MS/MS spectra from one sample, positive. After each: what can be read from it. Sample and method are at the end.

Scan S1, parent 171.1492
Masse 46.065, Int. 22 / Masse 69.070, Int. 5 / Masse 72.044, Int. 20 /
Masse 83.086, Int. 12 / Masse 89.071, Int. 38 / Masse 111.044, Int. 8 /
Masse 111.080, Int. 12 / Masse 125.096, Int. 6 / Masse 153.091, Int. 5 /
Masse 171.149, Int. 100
Likely formula C9H18N2O ([M+H]+, ion C9H19N2O+). tR 2.3 min.
Assigned peaks: 171.149: C9H19N2O+ (precursor); 111.080: C7H11O+ (loss of C2H8N2); 89.071: C3H9N2O+ (loss of C6H10); 83.086: C6H11+ (loss of C3H8N2O); 72.044: C3H6NO+ (loss of C6H13N); 69.070: C5H9+ (loss of C4H10N2O); 46.065: C2H8N+ (loss of C7H11NO)
Structure candidates for C9H18N2O [M+H]+, most likely first: 3-Cyclohexyl-1,1-dimethylurea, CN(C)C(=O)NC1CCCCC1 (38%); not listed (62%)

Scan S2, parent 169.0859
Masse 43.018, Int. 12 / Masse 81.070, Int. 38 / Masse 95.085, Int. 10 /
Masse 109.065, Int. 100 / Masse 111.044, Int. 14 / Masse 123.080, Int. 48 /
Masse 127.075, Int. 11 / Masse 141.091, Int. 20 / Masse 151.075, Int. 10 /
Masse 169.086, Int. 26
Likely formula C9H12O3 ([M+H]+, ion C9H13O3+). tR 2.3 min.
Assigned peaks: 169.086: C9H13O3+ (precursor); 151.075: C9H11O2+ (loss of H2O); 141.091: C8H13O2+ (loss of CO); 127.075: C7H11O2+ (loss of C2H2O); 111.044: C6H7O2+ (loss of C3H6O); 109.065: C7H9O+ (loss of C2H4O2); 95.085: C7H11+ (loss of C2H2O3); 81.070: C6H9+ (loss of C3H4O3); 43.018: C2H3O+ (loss of C7H10O2)
Structure candidates for C9H12O3 [M+H]+, most likely first: 3-methyl-2-(3-oxobutyl)-2H-furan-5-one, CC(=O)CCC1OC(=O)C=C1C (27%); 3,5-dimethyl-5-(2-oxopropyl)furan-2-one, CC(=O)CC1(C)C=C(C)C(=O)O1 (14%); CC(=O)CCC1=C(C)COC1=O (in silico) (5%); not listed (54%)

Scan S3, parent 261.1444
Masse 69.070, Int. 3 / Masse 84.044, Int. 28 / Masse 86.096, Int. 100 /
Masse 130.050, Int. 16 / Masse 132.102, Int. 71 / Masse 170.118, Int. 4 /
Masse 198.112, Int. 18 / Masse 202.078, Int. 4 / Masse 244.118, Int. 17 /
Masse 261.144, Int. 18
Neutral formula C11H20N2O5 ([M+H]+); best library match gamma-Glutamylleucine, SMILES CC(C)CC(N=C(O)CCC(N)C(=O)O)C(=O)O. A positional isomer or stereoisomer could give the same spectrum. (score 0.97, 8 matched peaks). tR 2.4 min.
Assigned peaks: 261.144: C11H21N2O5+ (precursor); 244.118: C11H18NO5+ (loss of NH3); 198.112: C10H16NO3+ (loss of CH5NO2); 170.118: C9H16NO2+ (loss of C2H5NO3); 132.102: C6H14NO2+ (loss of C5H7NO3); 130.050: C5H8NO3+ (loss of C6H13NO2); 86.096: C5H12N+ (loss of C6H9NO5); 84.044: C4H6NO+ (loss of C7H15NO4)

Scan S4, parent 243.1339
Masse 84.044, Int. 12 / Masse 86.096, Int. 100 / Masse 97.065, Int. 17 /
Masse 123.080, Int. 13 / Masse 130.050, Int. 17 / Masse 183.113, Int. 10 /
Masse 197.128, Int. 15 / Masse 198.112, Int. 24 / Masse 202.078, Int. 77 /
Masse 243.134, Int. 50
Composition C11H19N2O4+; not identified further. tR 2.4 min.
Assigned peaks: 243.134: C11H19N2O4+ (precursor); 198.112: C10H16NO3+ (loss of CH3NO); 197.128: C10H17N2O2+ (loss of CH2O2); 183.113: C9H15N2O2+ (loss of C2H4O2); 130.050: C5H8NO3+ (loss of C6H11NO); 97.065: C6H9O+ (loss of C5H10N2O3); 86.096: C5H12N+ (loss of C6H7NO4); 84.044: C4H6NO+ (loss of C7H13NO3)

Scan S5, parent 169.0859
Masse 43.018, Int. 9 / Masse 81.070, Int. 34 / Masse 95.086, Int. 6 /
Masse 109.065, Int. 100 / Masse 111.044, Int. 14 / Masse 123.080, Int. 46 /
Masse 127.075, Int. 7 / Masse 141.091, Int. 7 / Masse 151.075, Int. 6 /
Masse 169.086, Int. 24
Likely formula C9H12O3 ([M+H]+, ion C9H13O3+). tR 2.4 min.
Assigned peaks: 169.086: C9H13O3+ (precursor); 151.075: C9H11O2+ (loss of H2O); 141.091: C8H13O2+ (loss of CO); 127.075: C7H11O2+ (loss of C2H2O); 111.044: C6H7O2+ (loss of C3H6O); 109.065: C7H9O+ (loss of C2H4O2); 95.086: C7H11+ (loss of C2H2O3); 81.070: C6H9+ (loss of C3H4O3); 43.018: C2H3O+ (loss of C7H10O2)
Structure candidates for C9H12O3 [M+H]+, most likely first: 3-methyl-2-(3-oxobutyl)-2H-furan-5-one, CC(=O)CCC1OC(=O)C=C1C (27%); 3,5-dimethyl-5-(2-oxopropyl)furan-2-one, CC(=O)CC1(C)C=C(C)C(=O)O1 (14%); CC(=O)CCC1=C(C)COC1=O (in silico) (5%); not listed (54%)

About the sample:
Source given for the study: environmental samples
Material: algae extract
Extract: PPL solid-phase extraction
Method: laboratory 19
Study: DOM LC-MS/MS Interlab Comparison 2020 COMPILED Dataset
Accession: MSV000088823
